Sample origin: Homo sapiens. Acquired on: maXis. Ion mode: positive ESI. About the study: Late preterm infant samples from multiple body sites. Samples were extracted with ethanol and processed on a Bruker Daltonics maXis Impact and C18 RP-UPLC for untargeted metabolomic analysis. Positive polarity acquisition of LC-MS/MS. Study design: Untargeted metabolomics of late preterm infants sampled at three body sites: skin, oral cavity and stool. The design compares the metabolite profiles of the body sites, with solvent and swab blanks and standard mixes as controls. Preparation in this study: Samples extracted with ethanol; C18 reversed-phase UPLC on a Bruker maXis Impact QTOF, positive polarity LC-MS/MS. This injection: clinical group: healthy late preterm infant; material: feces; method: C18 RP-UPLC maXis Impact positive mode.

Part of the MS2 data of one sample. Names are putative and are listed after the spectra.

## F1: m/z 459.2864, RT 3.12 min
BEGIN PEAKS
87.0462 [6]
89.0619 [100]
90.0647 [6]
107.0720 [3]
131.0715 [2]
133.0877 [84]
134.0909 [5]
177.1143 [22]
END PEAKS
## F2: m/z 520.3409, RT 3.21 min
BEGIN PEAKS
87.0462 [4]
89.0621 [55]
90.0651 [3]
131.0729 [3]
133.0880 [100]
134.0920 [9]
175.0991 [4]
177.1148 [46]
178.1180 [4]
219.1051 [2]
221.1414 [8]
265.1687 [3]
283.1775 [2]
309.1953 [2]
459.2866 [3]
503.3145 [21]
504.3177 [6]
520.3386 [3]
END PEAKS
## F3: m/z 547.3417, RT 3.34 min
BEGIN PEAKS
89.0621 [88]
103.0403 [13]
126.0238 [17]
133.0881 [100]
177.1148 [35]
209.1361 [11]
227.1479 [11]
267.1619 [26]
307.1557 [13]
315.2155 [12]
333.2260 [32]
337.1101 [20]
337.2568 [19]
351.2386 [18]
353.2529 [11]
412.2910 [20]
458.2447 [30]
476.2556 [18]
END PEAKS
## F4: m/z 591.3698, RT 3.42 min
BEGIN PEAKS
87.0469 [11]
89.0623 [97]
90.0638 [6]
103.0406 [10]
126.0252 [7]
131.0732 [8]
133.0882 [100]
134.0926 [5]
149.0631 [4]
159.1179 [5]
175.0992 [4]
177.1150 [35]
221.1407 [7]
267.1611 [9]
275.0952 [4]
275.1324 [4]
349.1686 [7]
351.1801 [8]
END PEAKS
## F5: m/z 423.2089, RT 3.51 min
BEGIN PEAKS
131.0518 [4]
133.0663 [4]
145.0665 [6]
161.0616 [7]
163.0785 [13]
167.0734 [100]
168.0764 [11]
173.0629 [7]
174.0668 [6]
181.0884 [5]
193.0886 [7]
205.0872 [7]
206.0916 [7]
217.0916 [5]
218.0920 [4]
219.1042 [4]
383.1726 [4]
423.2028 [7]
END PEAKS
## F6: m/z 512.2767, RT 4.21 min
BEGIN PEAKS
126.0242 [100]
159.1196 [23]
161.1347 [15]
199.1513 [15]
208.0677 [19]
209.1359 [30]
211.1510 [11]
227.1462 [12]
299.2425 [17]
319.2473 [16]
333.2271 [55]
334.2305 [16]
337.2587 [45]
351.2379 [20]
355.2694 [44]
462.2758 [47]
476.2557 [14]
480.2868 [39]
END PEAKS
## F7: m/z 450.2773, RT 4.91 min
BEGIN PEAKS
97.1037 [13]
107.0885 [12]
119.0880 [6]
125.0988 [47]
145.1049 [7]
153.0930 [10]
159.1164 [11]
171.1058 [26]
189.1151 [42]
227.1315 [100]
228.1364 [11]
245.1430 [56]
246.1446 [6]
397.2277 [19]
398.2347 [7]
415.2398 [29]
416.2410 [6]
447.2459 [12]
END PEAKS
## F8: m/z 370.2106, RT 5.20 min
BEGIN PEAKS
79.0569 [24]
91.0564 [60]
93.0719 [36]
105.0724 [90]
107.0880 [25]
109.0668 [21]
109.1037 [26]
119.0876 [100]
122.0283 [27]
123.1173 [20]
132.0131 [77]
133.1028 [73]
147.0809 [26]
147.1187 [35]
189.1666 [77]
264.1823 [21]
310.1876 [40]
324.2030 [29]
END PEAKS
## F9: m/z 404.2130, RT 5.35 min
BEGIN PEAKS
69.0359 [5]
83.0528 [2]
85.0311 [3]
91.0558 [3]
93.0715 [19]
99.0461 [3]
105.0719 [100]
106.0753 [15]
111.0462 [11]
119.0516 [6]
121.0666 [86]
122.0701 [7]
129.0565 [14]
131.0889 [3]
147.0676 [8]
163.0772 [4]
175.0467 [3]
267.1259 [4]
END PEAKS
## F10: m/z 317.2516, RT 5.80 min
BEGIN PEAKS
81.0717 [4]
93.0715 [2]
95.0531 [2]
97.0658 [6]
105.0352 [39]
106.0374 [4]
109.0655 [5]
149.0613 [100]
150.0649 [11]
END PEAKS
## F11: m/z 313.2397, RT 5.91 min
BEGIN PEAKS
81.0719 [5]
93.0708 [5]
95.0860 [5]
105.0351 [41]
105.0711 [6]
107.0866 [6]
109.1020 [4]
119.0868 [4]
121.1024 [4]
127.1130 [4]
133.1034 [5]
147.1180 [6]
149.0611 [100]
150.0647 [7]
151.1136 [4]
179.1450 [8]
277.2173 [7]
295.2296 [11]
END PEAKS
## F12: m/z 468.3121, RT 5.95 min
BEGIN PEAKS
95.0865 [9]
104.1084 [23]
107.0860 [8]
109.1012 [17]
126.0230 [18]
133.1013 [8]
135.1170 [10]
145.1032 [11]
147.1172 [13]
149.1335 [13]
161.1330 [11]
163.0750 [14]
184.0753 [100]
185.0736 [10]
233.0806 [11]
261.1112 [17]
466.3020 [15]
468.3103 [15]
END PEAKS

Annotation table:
F1 (459.2864): Best structure, with high confidence: decaethylene glycol, OCCOCCOCCOCCOCCOCCOCCOCCOCCOCCO (C20H42O11, [M+H]+). Estimated probability 0.91.
Peak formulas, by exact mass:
87.0462 C4H7O2+
89.0619 C4H9O2+ (piece *CCOCCO)
133.0877 C6H13O3+ (piece *CCOCCOCCO)
177.1143 C8H17O4+ (piece *CCOCCOCCOCCO)
Possible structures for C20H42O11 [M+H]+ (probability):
decaethylene glycol, OCCOCCOCCOCCOCCOCCOCCOCCOCCOCCO, p=0.91
not listed, p=0.09
F2 (520.3409): Ion formula C22H50NO12+; adduct and structure open.
Peak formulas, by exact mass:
133.0880 C6H13O3+
520.3386 precursor
F3 (547.3417): No confident match or formula.
F4 (591.3698): No confident match or formula.
F5 (423.2089): Not annotated.
F6 (512.2767): Ion formula C26H42NO7S+; adduct and structure open. Estimated probability 0.99.
Peak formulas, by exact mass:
126.0242 C2H8NO3S+
159.1196 C9H19S+
199.1513 C12H23S+
209.1359 C13H21S+
299.2425 C18H35OS+
355.2694 C21H39O2S+
F7 (450.2773): Ion formula C21H40NO9+; adduct and structure open. Estimated probability 1.00.
Peak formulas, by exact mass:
153.0930 C9H13O2+
159.1164 C12H15+
397.2277 C21H33O7+ (2 H2O + NH3 lost)
F8 (370.2106): C19H32NO4S+; most likely C19H31NO4S as [M+H]+. No structure assigned.
Peak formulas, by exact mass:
93.0719 C7H9+
105.0724 C5H13S+
109.0668 C7H9O+
122.0283 C3H8NO2S+
123.1173 C9H15+
132.0131 C4H6NO2S+
133.1028 C10H13+
147.0809 C10H11O+
147.1187 C11H15+
310.1876 C17H28NO2S+ (C2H4O2 lost)
324.2030 C18H30NO2S+ (CH2O2 lost)
F9 (404.2130): C22H30NO6+; most likely C22H26O6 as [M+NH4]+. No structure assigned.
Peak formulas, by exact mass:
93.0715 C7H9+
105.0719 C8H9+
111.0462 C6H7O2+
121.0666 C8H9O+
129.0565 C6H9O3+
163.0772 C10H11O2+
Possible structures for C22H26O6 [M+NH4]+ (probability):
Cc1ccc(C2OC3COC(c4ccc(C)cc4)OC3C(C(O)CO)O2)cc1, p=0.47
Cc1ccc(C2OCC(C(O)C(O)C3COC(c4ccc(C)cc4)O3)O2)cc1, p=0.09
Cc1ccccc1C1OC2COC(c3ccccc3C)OC2C(C(O)CO)O1, p=0.04
Cc1ccc(C2OCC(C3OC(c4ccc(C)cc4)OC3C(O)CO)O2)cc1, p=0.03
not listed, p=0.37
F10 (317.2516): Ion formula C21H33O2+; adduct and structure open. Estimated probability 0.97.
Peak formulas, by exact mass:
97.0658 C6H9O+
105.0352 C7H5O+
109.0655 C7H9O+
149.0613 C9H9O2+
F11 (313.2397): Best ion formula, uncertain: C18H33O4+.
Peak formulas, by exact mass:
81.0719 C6H9+
93.0708 C7H9+
95.0860 C7H11+
105.0351 C7H5O+
105.0711 C8H9+
107.0866 C8H11+
109.1020 C8H13+
121.1024 C9H13+
133.1034 C10H13+
147.1180 C11H15+
149.0611 C9H9O2+
151.1136 C10H15O+
179.1450 C12H19O+
277.2173 C18H29O2+ (2 H2O lost)
295.2296 C18H31O3+ (H2O lost)
F12 (468.3121): lysophosphatidylcholine; LPC 14:0; C22H46NO7P; [M+H]+. Branching and the place of the chain on the backbone are not determined.
Peak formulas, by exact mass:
95.0865 C7H11+
104.1084 C5H14NO+
107.0860 C8H11+
109.1012 C8H13+
133.1013 C10H13+
135.1170 C10H15+
145.1032 C11H13+
147.1172 C11H15+
149.1335 C11H17+
161.1330 C12H17+
163.0750 C10H11O2+
261.1112 C8H22O7P+
468.3103 precursor
